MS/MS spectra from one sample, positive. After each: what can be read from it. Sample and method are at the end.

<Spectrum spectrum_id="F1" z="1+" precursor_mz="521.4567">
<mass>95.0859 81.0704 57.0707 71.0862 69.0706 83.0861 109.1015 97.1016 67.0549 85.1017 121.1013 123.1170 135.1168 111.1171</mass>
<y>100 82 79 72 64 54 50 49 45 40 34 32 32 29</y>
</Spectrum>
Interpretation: C33H61O4+; most likely C33H62O5 as [M+H-H2O]+. No structure assigned. Likely class: Glycerolipids. (p = 0.93). Elutes at 3508 s.
Peak assignments: 57.0707 C4H9+; 67.0549 C5H7+; 69.0706 C5H9+; 71.0862 C5H11+; 81.0704 C6H9+; 83.0861 C6H11+; 85.1017 C6H13+; 95.0859 C7H11+; 97.1016 C7H13+; 109.1015 C8H13+; 111.1171 C8H15+; 121.1013 C9H13+; 123.1170 C9H15+; 135.1168 C10H15+

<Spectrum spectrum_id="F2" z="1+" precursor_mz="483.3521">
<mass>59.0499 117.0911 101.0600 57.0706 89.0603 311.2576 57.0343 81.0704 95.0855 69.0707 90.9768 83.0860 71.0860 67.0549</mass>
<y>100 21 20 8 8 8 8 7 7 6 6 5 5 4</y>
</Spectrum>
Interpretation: [M+H]+ of C24H50O9. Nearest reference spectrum PPG (8), CC(O)COC(C)COC(C)COC(C)COC(C)COC(C)COC(C)COC(C)CO; the fit is partial, so an isomer is as likely. Elutes at 3511 s.
Peak assignments: 57.0343 C3H5O+; 59.0499 C3H7O+; 117.0911 C6H13O2+

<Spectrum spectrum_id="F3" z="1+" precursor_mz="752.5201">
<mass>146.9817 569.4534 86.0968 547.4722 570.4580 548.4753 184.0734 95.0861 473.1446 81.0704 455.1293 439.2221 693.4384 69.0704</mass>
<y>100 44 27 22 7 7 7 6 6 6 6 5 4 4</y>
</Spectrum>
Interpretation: The ion is C40H76NNaO8P+. (p = 0.93). Elutes at 3512 s.
Peak assignments: 81.0704 C6H9+; 86.0968 C5H12N+; 95.0861 C7H11+; 146.9817 C2H5NaO4P+; 439.2221 C21H37NaO6P+

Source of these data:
Sample origin: Bathymodiolus azoricus
MS platform: Q Exactive
Study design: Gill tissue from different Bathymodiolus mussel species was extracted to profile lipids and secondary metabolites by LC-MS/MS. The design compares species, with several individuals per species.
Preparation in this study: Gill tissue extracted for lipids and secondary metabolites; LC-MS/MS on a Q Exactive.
Material: gill tissue
Project: Bathymodiolus comp
Tags: metabolomics
